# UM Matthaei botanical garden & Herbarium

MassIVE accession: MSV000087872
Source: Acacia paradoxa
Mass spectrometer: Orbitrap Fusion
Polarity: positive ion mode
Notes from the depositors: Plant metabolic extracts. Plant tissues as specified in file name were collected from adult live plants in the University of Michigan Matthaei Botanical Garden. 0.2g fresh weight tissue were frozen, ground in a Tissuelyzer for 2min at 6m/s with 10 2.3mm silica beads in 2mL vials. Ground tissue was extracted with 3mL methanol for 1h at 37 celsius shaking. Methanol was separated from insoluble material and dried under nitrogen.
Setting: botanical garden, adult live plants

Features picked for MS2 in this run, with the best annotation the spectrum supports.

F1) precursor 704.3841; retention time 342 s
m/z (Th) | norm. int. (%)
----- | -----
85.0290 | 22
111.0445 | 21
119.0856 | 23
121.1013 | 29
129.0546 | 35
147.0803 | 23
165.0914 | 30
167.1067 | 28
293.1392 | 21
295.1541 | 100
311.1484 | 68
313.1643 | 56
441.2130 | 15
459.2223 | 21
Ion C34H58NO14+, likely [M+NH4]+ of C34H54O14; structure open. Estimated probability 0.95.
Fragment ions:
- 85.0290 = C4H5O2+
- 111.0445 = C6H7O2+
- 119.0856 = C9H11+
- 129.0546 = C6H9O3+
- 147.0803 = C10H11O+
- 165.0914 = C10H13O2+
- 167.1067 = C10H15O2+
- 293.1392 = C16H21O5+
- 295.1541 = C16H23O5+
- 311.1484 = C16H23O6+
- 313.1643 = C16H25O6+
- 441.2130 = C22H33O9+
- 459.2223 = C22H35O10+

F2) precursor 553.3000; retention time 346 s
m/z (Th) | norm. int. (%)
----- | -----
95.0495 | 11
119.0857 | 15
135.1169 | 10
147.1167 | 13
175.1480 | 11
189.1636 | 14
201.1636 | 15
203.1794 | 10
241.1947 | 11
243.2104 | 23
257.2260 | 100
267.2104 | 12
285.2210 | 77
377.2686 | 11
Ion formula C29H45O10+; adduct and structure open. Class: Prenol lipids. Estimated probability 0.99.
Fragment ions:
- 95.0495 = C6H7O+
- 119.0857 = C9H11+
- 135.1169 = C10H15+
- 147.1167 = C11H15+
- 175.1480 = C13H19+
- 189.1636 = C14H21+
- 201.1636 = C15H21+
- 203.1794 = C15H23+
- 241.1947 = C18H25+
- 243.2104 = C18H27+
- 257.2260 = C19H29+
- 267.2104 = C20H27+
- 285.2210 = C20H29O+
- 377.2686 = C23H37O4+

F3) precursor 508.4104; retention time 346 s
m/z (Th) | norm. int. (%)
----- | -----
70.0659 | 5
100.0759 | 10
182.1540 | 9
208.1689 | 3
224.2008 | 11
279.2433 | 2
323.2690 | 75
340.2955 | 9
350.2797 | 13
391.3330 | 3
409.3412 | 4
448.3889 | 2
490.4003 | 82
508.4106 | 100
Formula only (level 4): C29H53N3O4, [M+H]+.
Fragment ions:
- 70.0659 = C4H8N+
- 100.0759 = C5H10NO+
- 182.1540 = C11H20NO+
- 224.2008 = C14H26NO+
- 323.2690 = C19H35N2O2+
- 340.2955 = C19H38N3O2+
- 350.2797 = C20H36N3O2+
- 490.4003 = C29H52N3O3+ (H2O lost)
- 508.4106 = C29H54N3O4+ (precursor)

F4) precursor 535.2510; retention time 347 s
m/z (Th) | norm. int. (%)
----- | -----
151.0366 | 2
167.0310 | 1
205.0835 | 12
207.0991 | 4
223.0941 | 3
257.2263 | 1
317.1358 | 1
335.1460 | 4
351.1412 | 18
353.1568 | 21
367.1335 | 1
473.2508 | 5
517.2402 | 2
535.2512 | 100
Ion C26H40NaO10+, likely [M+Na]+ of C26H40O10; structure open. Estimated probability 0.99.
Fragment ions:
- 151.0366 = C6H8NaO3+
- 205.0835 = C10H14NaO3+
- 207.0991 = C10H16NaO3+
- 223.0941 = C10H16NaO4+
- 317.1358 = C16H22NaO5+
- 335.1460 = C16H24NaO6+
- 351.1412 = C16H24NaO7+
- 353.1568 = C16H26NaO7+
- 473.2508 = C25H38NaO7+ (CH2O3 lost)
- 517.2402 = C26H38NaO9+ (H2O lost)
- 535.2512 = C26H40NaO10+ (precursor)

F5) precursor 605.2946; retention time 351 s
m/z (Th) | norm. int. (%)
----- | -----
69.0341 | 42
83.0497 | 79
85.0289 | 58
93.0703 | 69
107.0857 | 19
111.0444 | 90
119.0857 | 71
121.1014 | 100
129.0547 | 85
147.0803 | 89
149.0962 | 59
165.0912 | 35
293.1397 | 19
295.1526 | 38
Ion formula C32H45O11+; adduct and structure open. Estimated probability 0.93.
Fragment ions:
- 69.0341 = C4H5O+
- 83.0497 = C5H7O+
- 85.0289 = C4H5O2+
- 93.0703 = C7H9+
- 107.0857 = C8H11+
- 111.0444 = C6H7O2+
- 119.0857 = C9H11+
- 129.0547 = C6H9O3+
- 147.0803 = C10H11O+
- 149.0962 = C10H13O+
- 165.0912 = C10H13O2+
- 293.1397 = C16H21O5+

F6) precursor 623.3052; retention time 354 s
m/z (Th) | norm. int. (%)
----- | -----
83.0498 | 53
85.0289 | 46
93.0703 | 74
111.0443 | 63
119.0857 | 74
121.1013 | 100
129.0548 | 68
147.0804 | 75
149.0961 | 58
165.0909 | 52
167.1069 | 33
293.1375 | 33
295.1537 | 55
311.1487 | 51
Ion formula C32H47O12+; adduct and structure open. Estimated probability 0.94.
Fragment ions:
- 83.0498 = C5H7O+
- 85.0289 = C4H5O2+
- 93.0703 = C7H9+
- 111.0443 = C6H7O2+
- 119.0857 = C9H11+
- 129.0548 = C6H9O3+
- 147.0804 = C10H11O+
- 149.0961 = C10H13O+
- 165.0909 = C10H13O2+
- 167.1069 = C10H15O2+
- 295.1537 = C16H23O5+
- 311.1487 = C16H23O6+

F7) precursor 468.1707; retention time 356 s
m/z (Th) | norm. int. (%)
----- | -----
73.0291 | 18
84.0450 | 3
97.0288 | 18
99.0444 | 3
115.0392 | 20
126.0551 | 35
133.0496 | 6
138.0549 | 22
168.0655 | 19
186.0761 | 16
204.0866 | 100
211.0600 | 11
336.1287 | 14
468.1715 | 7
Ion formula C18H30NO13+; adduct and structure open. Class: Organooxygen compounds. May be an in-source fragment. Estimated probability 0.97.
Fragment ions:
- 73.0291 = C3H5O2+
- 97.0288 = C5H5O2+
- 115.0392 = C5H7O3+
- 126.0551 = C6H8NO2+
- 133.0496 = C5H9O4+
- 138.0549 = C7H8NO2+
- 168.0655 = C8H10NO3+
- 186.0761 = C8H12NO4+
- 204.0866 = C8H14NO5+
- 211.0600 = C10H11O5+
- 336.1287 = C13H22NO9+
- 468.1715 = C18H30NO13+ (precursor)

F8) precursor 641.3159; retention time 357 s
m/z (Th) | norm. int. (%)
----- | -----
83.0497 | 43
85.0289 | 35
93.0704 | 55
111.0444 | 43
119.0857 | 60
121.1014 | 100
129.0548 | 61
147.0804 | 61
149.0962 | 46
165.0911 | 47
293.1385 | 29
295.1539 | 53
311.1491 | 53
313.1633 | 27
Ion formula C32H49O13+; adduct and structure open. Estimated probability 0.96.
Fragment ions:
- 83.0497 = C5H7O+
- 85.0289 = C4H5O2+
- 93.0704 = C7H9+
- 111.0444 = C6H7O2+
- 119.0857 = C9H11+
- 129.0548 = C6H9O3+
- 147.0804 = C10H11O+
- 149.0962 = C10H13O+
- 165.0911 = C10H13O2+
- 293.1385 = C16H21O5+
- 295.1539 = C16H23O5+
- 311.1491 = C16H23O6+

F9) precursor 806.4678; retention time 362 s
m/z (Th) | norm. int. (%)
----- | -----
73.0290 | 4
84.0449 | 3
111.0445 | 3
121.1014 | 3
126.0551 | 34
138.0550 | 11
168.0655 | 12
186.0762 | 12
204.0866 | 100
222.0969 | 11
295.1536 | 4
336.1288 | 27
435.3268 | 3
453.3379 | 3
Ion C43H68NO13+, likely [M+H]+ of C43H67NO13; structure open. Estimated probability 0.95.
Fragment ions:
- 126.0551 = C6H8NO2+
- 138.0550 = C7H8NO2+
- 168.0655 = C8H10NO3+
- 186.0762 = C8H12NO4+
- 204.0866 = C8H14NO5+
- 222.0969 = C8H16NO6+
- 295.1536 = C16H23O5+
- 336.1288 = C13H22NO9+

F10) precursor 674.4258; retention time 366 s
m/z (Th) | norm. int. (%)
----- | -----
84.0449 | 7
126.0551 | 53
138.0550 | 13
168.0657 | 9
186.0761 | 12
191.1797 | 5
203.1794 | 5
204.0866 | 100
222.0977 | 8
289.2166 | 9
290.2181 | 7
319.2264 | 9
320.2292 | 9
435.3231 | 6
Ion C38H60NO9+, likely [M+H]+ of C38H59NO9; structure open. Estimated probability 0.92.
Fragment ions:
- 84.0449 = C4H6NO+
- 126.0551 = C6H8NO2+
- 138.0550 = C7H8NO2+
- 168.0657 = C8H10NO3+
- 186.0761 = C8H12NO4+
- 191.1797 = C14H23+
- 203.1794 = C15H23+
- 204.0866 = C8H14NO5+
- 222.0977 = C8H16NO6+
- 289.2166 = C19H29O2+
- 319.2264 = C20H31O3+
Structure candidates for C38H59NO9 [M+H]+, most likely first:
- CC(=O)NC1C(OC2CCC3(C)C(CCC4(C)C3CC=C3C5CC(C)(C)C6CC5(C(=O)O6)C(O)CC34C)C2(C)C)OC(CO)C(O)C1O: 0.48
- none of these: 0.52

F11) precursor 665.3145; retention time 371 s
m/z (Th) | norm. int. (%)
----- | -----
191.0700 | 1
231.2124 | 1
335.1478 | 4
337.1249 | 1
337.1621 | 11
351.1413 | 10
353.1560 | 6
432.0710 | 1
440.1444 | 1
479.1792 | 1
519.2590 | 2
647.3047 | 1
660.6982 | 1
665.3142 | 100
Ion C32H50NaO13+, likely [M+Na]+ of C32H50O13; structure open. Estimated probability 0.95.
Fragment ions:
- 191.0700 = C11H11O3+
- 231.2124 = C17H27+
- 335.1478 = C16H24NaO6+
- 337.1621 = C16H26NaO6+
- 351.1413 = C16H24NaO7+
- 353.1560 = C25H21O2+
- 479.1792 = C20H31O13+
- 519.2590 = C26H40NaO9+
- 647.3047 = C32H48NaO12+ (H2O lost)
- 665.3142 = C32H50NaO13+ (precursor)

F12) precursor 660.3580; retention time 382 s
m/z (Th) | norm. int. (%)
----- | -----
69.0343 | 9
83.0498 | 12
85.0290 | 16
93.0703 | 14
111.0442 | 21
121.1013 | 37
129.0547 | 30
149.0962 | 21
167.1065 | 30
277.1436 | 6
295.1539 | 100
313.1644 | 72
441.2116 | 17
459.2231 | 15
Ion C32H54NO13+, likely [M+NH4]+ of C32H50O13; structure open. Estimated probability 1.00.
Fragment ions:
- 69.0343 = C4H5O+
- 83.0498 = C5H7O+
- 85.0290 = C4H5O2+
- 93.0703 = C7H9+
- 111.0442 = C6H7O2+
- 129.0547 = C6H9O3+
- 149.0962 = C10H13O+
- 167.1065 = C10H15O2+
- 277.1436 = C16H21O4+
- 295.1539 = C16H23O5+
- 313.1644 = C16H25O6+
- 441.2116 = C22H33O9+
- 459.2231 = C22H35O10+

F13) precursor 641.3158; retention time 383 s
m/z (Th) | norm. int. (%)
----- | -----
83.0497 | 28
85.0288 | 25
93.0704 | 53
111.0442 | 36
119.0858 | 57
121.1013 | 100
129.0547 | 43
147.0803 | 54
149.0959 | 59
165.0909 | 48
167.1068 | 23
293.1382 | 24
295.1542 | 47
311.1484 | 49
Ion formula C32H49O13+; adduct and structure open. Estimated probability 0.96.
Fragment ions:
- 83.0497 = C5H7O+
- 85.0288 = C4H5O2+
- 93.0704 = C7H9+
- 111.0442 = C6H7O2+
- 119.0858 = C9H11+
- 129.0547 = C6H9O3+
- 147.0803 = C10H11O+
- 149.0959 = C10H13O+
- 165.0909 = C10H13O2+
- 167.1068 = C10H15O2+
- 293.1382 = C16H21O5+
- 295.1542 = C16H23O5+
- 311.1484 = C16H23O6+

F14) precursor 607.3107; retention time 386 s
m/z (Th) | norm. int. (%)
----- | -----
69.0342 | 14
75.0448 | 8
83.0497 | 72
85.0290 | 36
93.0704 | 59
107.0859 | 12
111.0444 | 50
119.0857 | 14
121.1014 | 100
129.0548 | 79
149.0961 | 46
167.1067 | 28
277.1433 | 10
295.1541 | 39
Ion formula C32H47O11+; adduct and structure open. Estimated probability 0.94.
Fragment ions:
- 69.0342 = C4H5O+
- 75.0448 = C3H7O2+
- 83.0497 = C5H7O+
- 85.0290 = C4H5O2+
- 93.0704 = C7H9+
- 107.0859 = C8H11+
- 111.0444 = C6H7O2+
- 119.0857 = C9H11+
- 129.0548 = C6H9O3+
- 149.0961 = C10H13O+
- 167.1067 = C10H15O2+
- 277.1433 = C16H21O4+
- 295.1541 = C16H23O5+

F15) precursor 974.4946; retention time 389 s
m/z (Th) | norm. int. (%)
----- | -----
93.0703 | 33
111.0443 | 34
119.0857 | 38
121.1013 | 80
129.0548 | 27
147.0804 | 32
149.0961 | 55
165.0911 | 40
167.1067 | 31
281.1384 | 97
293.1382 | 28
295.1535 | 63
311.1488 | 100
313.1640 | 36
Ion C47H76NO20+, likely [M+NH4]+ of C47H72O20; structure open. Estimated probability 0.97.
Fragment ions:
- 93.0703 = C7H9+
- 111.0443 = C6H7O2+
- 119.0857 = C9H11+
- 129.0548 = C6H9O3+
- 147.0804 = C10H11O+
- 149.0961 = C10H13O+
- 165.0911 = C10H13O2+
- 167.1067 = C10H15O2+
- 281.1384 = C15H21O5+
- 293.1382 = C16H21O5+
- 295.1535 = C16H23O5+
- 311.1488 = C16H23O6+
- 313.1640 = C16H25O6+

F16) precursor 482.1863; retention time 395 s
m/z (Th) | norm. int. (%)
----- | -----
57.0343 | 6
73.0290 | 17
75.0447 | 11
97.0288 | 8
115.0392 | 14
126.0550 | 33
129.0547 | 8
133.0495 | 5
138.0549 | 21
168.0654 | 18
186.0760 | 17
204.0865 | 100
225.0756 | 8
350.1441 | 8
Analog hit: Glycan Le-A Trisaccharide | CC(=O)NC1C(O)OC(CO)C(OC2OC(C)C(O)C(O)C2O)C1OC1OC(CO)C(O)C(O)C1O | [M+H-H2O]+ | delta -30.0106 | -CH2O. Ion formula C19H32NO13+. The scaffold is a hypothesis.
Fragment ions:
- 97.0288 = C5H5O2+
- 115.0392 = C5H7O3+
- 126.0550 = C6H8NO2+
- 138.0549 = C7H8NO2+
- 168.0654 = C8H10NO3+
- 186.0760 = C8H12NO4+
- 204.0865 = C8H14NO5+

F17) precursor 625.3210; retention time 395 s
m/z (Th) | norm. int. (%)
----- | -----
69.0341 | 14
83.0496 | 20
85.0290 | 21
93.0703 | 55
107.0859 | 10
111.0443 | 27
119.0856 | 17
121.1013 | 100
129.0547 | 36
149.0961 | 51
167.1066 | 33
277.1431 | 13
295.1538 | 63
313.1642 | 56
Ion formula C32H49O12+; adduct and structure open. Estimated probability 1.00.
Fragment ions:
- 69.0341 = C4H5O+
- 83.0496 = C5H7O+
- 85.0290 = C4H5O2+
- 93.0703 = C7H9+
- 107.0859 = C8H11+
- 111.0443 = C6H7O2+
- 119.0856 = C9H11+
- 129.0547 = C6H9O3+
- 149.0961 = C10H13O+
- 167.1066 = C10H15O2+
- 277.1431 = C16H21O4+
- 295.1538 = C16H23O5+
- 313.1642 = C16H25O6+

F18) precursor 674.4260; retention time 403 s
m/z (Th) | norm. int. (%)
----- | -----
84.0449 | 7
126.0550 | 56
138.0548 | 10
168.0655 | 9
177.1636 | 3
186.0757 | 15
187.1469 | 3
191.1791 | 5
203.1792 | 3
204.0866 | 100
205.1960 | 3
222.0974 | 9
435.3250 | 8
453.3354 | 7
Ion C38H60NO9+, likely [M+H]+ of C38H59NO9; structure open. Estimated probability 0.95.
Fragment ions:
- 84.0449 = C4H6NO+
- 126.0550 = C6H8NO2+
- 138.0548 = C7H8NO2+
- 168.0655 = C8H10NO3+
- 186.0757 = C8H12NO4+
- 191.1791 = C14H23+
- 204.0866 = C8H14NO5+
- 222.0974 = C8H16NO6+
- 435.3250 = C30H43O2+
- 453.3354 = C30H45O3+
Structure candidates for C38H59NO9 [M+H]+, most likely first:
- CC(=O)NC1C(OC2CCC3(C)C(CCC4(C)C3CC=C3C5CC(C)(C)C6CC5(C(=O)O6)C(O)CC34C)C2(C)C)OC(CO)C(O)C1O: 0.48
- none of these: 0.52

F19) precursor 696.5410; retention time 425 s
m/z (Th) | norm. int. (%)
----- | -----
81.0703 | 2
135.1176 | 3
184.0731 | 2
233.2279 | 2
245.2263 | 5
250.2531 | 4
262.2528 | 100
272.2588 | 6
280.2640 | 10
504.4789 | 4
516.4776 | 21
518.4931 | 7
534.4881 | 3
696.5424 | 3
Ion C40H74NO8+, likely [M+H]+ of C40H73NO8; structure open. Class: Sphingolipids. Estimated probability 0.96.
Fragment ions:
- 245.2263 = C18H29+
- 262.2528 = C18H32N+
- 272.2588 = C16H34NO2+
- 280.2640 = C18H34NO+
- 504.4789 = C33H62NO2+
- 516.4776 = C34H62NO2+
- 518.4931 = C34H64NO2+
- 696.5424 = C40H74NO8+ (precursor)

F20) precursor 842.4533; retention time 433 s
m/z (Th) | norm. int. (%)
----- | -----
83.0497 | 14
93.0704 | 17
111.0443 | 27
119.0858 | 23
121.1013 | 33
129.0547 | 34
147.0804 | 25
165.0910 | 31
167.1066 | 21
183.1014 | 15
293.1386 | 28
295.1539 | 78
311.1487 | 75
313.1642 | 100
Ion C42H68NO16+, likely [M+NH4]+ of C42H64O16; structure open. Estimated probability 0.99.
Fragment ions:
- 83.0497 = C5H7O+
- 93.0704 = C7H9+
- 111.0443 = C6H7O2+
- 119.0858 = C9H11+
- 129.0547 = C6H9O3+
- 147.0804 = C10H11O+
- 165.0910 = C10H13O2+
- 167.1066 = C10H15O2+
- 183.1014 = C10H15O3+
- 293.1386 = C16H21O5+
- 295.1539 = C16H23O5+
- 311.1487 = C16H23O6+
- 313.1642 = C16H25O6+

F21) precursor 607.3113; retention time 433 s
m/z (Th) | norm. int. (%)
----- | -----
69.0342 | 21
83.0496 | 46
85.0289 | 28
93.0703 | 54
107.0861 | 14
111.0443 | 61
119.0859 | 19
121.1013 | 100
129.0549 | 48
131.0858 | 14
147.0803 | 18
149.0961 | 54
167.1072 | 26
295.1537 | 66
Ion formula C32H47O11+; adduct and structure open. Estimated probability 0.94.
Fragment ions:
- 69.0342 = C4H5O+
- 83.0496 = C5H7O+
- 85.0289 = C4H5O2+
- 93.0703 = C7H9+
- 107.0861 = C8H11+
- 111.0443 = C6H7O2+
- 119.0859 = C9H11+
- 129.0549 = C6H9O3+
- 131.0858 = C10H11+
- 147.0803 = C10H11O+
- 149.0961 = C10H13O+
- 167.1072 = C10H15O2+
- 295.1537 = C16H23O5+

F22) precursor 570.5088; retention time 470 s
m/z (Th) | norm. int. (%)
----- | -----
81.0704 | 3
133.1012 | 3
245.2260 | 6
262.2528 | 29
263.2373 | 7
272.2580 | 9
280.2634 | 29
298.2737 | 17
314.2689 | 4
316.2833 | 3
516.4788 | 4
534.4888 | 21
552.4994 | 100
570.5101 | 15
Ion formula C34H68NO5+; adduct and structure open. Class: Sphingolipids. Estimated probability 1.00.
Fragment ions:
- 245.2260 = C18H29+
- 262.2528 = C18H32N+
- 263.2373 = C18H31O+
- 272.2580 = C16H34NO2+
- 280.2634 = C18H34NO+
- 298.2737 = C18H36NO2+
- 534.4888 = C34H64NO3+ (2 H2O lost)
- 552.4994 = C34H66NO4+ (H2O lost)
- 570.5101 = C34H68NO5+ (precursor)

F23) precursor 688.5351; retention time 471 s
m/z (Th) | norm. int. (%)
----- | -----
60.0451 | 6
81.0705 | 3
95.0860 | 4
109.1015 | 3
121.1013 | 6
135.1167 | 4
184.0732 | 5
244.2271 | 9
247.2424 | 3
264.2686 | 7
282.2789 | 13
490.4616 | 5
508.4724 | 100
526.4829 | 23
Ion formula C38H74NO9+; adduct and structure open. Class: Sphingolipids. Estimated probability 0.99.
Fragment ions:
- 60.0451 = C2H6NO+
- 244.2271 = C14H30NO2+
- 264.2686 = C18H34N+
- 282.2789 = C18H36NO+
- 490.4616 = C32H60NO2+
- 508.4724 = C32H62NO3+
- 526.4829 = C32H64NO4+

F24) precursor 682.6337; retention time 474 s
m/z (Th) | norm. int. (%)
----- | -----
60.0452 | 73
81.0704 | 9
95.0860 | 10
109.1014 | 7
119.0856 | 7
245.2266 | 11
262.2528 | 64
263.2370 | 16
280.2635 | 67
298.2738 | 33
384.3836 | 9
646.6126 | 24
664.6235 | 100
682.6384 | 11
Ion C42H84NO5+, likely [M+H]+ of C42H83NO5; structure open. Estimated probability 0.98.
Fragment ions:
- 60.0452 = C2H6NO+
- 81.0704 = C6H9+
- 95.0860 = C7H11+
- 109.1014 = C8H13+
- 119.0856 = C9H11+
- 245.2266 = C18H29+
- 262.2528 = C18H32N+
- 263.2370 = C18H31O+
- 280.2635 = C18H34NO+
- 298.2738 = C18H36NO2+
- 384.3836 = C24H50NO2+
- 646.6126 = C42H80NO3+ (2 H2O lost)
- 664.6235 = C42H82NO4+ (H2O lost)
- 682.6384 = C42H84NO5+ (precursor)

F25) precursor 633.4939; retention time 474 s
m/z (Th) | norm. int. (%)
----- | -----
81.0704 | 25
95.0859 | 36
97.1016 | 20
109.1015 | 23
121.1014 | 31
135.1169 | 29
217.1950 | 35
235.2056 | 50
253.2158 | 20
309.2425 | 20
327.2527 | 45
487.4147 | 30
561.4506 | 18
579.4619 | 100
Ion C35H69O9+, likely [M+H]+ of C35H68O9; structure open. Estimated probability 0.99.
Fragment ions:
- 81.0704 = C6H9+
- 95.0859 = C7H11+
- 97.1016 = C7H13+
- 109.1015 = C8H13+
- 135.1169 = C10H15+
- 217.1950 = C16H25+
- 235.2056 = C16H27O+
- 253.2158 = C16H29O2+
- 309.2425 = C19H33O3+
- 327.2527 = C19H35O4+
- 487.4147 = C32H55O3+
- 561.4506 = C35H61O5+ (H8O4 lost)
- 579.4619 = C35H63O6+ (3 H2O lost)

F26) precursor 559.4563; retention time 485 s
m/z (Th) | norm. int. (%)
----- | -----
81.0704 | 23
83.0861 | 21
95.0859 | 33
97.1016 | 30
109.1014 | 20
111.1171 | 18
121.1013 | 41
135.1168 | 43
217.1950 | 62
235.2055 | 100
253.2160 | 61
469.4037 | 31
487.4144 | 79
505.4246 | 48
Ion C32H63O7+, likely [M+H]+ of C32H62O7; structure open. Estimated probability 0.95.
Fragment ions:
- 81.0704 = C6H9+
- 83.0861 = C6H11+
- 95.0859 = C7H11+
- 97.1016 = C7H13+
- 109.1014 = C8H13+
- 111.1171 = C8H15+
- 135.1168 = C10H15+
- 217.1950 = C16H25+
- 235.2055 = C16H27O+
- 253.2160 = C16H29O2+
- 469.4037 = C32H53O2+ (H10O5 lost)
- 487.4144 = C32H55O3+ (H8O4 lost)
- 505.4246 = C32H57O4+ (3 H2O lost)
Structure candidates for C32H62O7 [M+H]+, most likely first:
- O=C(O)CCCCCCCCC(O)CCCCCCOC(=O)CCCCCCCCC(O)CCCCCCO: 0.17
- O=C(O)CCCCCCCCC(CCCCCCO)OC(=O)CCCCCCCCC(O)CCCCCCO: 0.06
- none of these: 0.77

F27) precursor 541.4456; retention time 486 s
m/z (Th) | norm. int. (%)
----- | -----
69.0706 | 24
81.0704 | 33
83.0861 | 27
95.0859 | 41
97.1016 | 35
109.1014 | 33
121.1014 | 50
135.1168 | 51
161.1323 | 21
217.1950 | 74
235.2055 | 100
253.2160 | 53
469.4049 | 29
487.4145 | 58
Ion formula C32H61O6+; adduct and structure open. Estimated probability 0.94.
Fragment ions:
- 69.0706 = C5H9+
- 81.0704 = C6H9+
- 83.0861 = C6H11+
- 95.0859 = C7H11+
- 97.1016 = C7H13+
- 109.1014 = C8H13+
- 135.1168 = C10H15+
- 161.1323 = C12H17+
- 217.1950 = C16H25+
- 235.2055 = C16H27O+
- 253.2160 = C16H29O2+
- 469.4049 = C32H53O2+ (H8O4 lost)
- 487.4145 = C32H55O3+ (3 H2O lost)

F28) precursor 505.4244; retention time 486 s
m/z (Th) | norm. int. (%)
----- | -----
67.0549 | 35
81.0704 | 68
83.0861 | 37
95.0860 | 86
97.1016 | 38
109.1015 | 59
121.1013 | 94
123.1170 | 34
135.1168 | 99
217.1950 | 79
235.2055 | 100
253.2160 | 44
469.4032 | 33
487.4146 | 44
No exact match. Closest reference: Panaxadiol, CC1(C)CCCC(C)(C2CCC3(C)C2C(O)CC2C4(C)CCC(O)C(C)(C)C4CCC23C)O1 ([M+H]+ 461.3989), shifted by +44.0262 (+C2H4O). Likely C32H56O4, observed as [M+H]+. The link is tentative. Co-elutes with F26, which gives this ion as a fragment: possibly formed in the source.
Fragment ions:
- 67.0549 = C5H7+
- 81.0704 = C6H9+
- 83.0861 = C6H11+
- 95.0860 = C7H11+
- 97.1016 = C7H13+
- 109.1015 = C8H13+
- 123.1170 = C9H15+
- 135.1168 = C10H15+
- 217.1950 = C16H25+
- 235.2055 = C16H27O+
- 469.4032 = C32H53O2+ (2 H2O lost)
- 487.4146 = C32H55O3+ (H2O lost)

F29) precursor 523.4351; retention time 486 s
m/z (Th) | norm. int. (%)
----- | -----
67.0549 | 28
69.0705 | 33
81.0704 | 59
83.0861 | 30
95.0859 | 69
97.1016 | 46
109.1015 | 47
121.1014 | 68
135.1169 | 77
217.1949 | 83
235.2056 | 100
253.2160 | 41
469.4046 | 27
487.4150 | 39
Ion formula C32H59O5+; adduct and structure open. Estimated probability 0.93.
Fragment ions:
- 67.0549 = C5H7+
- 69.0705 = C5H9+
- 81.0704 = C6H9+
- 83.0861 = C6H11+
- 95.0859 = C7H11+
- 97.1016 = C7H13+
- 109.1015 = C8H13+
- 135.1169 = C10H15+
- 217.1949 = C16H25+
- 235.2056 = C16H27O+
- 253.2160 = C16H29O2+
- 469.4046 = C32H53O2+ (3 H2O lost)
- 487.4150 = C32H55O3+ (2 H2O lost)

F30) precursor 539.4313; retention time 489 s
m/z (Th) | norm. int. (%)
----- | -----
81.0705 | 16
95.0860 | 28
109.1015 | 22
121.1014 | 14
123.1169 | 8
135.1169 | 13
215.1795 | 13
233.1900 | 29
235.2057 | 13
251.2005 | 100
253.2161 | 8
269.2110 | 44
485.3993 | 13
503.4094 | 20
Ion formula probably C32H59O6+. Estimated probability 0.78.
Fragment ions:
- 81.0705 = C6H9+
- 95.0860 = C7H11+
- 109.1015 = C8H13+
- 123.1169 = C9H15+
- 135.1169 = C10H15+
- 215.1795 = C16H23+
- 233.1900 = C16H25O+
- 235.2057 = C16H27O+
- 251.2005 = C16H27O2+
- 253.2161 = C16H29O2+
- 269.2110 = C16H29O3+
- 485.3993 = C32H53O3+ (3 H2O lost)
- 503.4094 = C32H55O4+ (2 H2O lost)
